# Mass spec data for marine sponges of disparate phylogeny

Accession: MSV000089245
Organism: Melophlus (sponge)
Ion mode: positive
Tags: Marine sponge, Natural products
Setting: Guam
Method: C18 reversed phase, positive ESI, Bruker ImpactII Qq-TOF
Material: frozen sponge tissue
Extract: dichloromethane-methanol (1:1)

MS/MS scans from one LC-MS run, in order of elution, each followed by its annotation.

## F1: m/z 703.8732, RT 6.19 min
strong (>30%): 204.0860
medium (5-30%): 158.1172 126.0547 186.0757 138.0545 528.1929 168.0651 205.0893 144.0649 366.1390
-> Unknown.

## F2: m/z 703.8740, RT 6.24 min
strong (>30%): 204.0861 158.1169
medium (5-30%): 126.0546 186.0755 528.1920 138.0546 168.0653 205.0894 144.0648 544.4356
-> No confident match or formula.

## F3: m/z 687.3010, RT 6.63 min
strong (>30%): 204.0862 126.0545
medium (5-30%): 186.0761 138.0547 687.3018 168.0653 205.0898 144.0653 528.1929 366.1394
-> Unknown.

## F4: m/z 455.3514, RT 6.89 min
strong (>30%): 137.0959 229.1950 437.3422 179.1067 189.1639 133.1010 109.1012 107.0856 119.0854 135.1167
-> Composition C30H47O3+; not identified further. Likely class: Prenol lipids. Estimated probability 1.00.
Fragment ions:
- 107.0856 C8H11+
- 109.1012 C8H13+
- 119.0854 C9H11+
- 133.1010 C10H13+
- 135.1167 C10H15+
- 137.0959 C9H13O+
- 179.1067 C11H15O2+
- 189.1639 C14H21+
- 229.1950 C17H25+
- 437.3422 C30H45O2+

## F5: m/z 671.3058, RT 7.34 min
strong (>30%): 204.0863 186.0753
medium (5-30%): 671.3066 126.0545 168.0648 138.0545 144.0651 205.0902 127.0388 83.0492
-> No confident match or formula.

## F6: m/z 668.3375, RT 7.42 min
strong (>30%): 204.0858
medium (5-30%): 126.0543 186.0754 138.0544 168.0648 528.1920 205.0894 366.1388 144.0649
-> No annotation.

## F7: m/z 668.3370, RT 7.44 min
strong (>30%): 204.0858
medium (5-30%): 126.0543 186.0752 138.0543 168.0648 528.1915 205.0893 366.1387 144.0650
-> No annotation.

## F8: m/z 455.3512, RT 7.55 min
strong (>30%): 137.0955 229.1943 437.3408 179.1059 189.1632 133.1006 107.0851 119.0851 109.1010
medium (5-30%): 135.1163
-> Composition C30H47O3+; not identified further. Estimated probability 1.00.
Fragment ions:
- 107.0851 C8H11+
- 109.1010 C8H13+
- 119.0851 C9H11+
- 133.1006 C10H13+
- 135.1163 C10H15+
- 137.0955 C9H13O+
- 179.1059 C11H15O2+
- 189.1632 C14H21+
- 229.1943 C17H25+
- 437.3408 C30H45O2+

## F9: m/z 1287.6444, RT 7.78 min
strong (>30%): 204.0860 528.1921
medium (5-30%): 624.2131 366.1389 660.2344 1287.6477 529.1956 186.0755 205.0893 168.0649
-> Ion C62H99N2O26+, likely [M+H]+ of C62H98N2O26; structure open. Likely class: Steroids and steroid derivatives. Estimated probability 0.98.
Fragment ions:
- 168.0649 C8H10NO3+
- 186.0755 C8H12NO4+
- 204.0860 C8H14NO5+
- 366.1389 C14H24NO10+
- 1287.6477 C62H99N2O26+ (precursor)

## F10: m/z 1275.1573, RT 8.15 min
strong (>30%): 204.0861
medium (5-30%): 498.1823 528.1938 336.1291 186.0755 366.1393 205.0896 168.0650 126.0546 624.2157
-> No annotation.

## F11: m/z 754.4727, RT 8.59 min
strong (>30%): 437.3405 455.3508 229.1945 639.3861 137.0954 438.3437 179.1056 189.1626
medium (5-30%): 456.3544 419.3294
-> Composition C40H68NO12+; not identified further. Estimated probability 0.98.
Fragment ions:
- 137.0954 C9H13O+
- 179.1056 C11H15O2+
- 189.1626 C14H21+
- 229.1945 C17H25+
- 437.3405 C30H45O2+
- 455.3508 C30H47O3+
- 639.3861 C38H55O8+
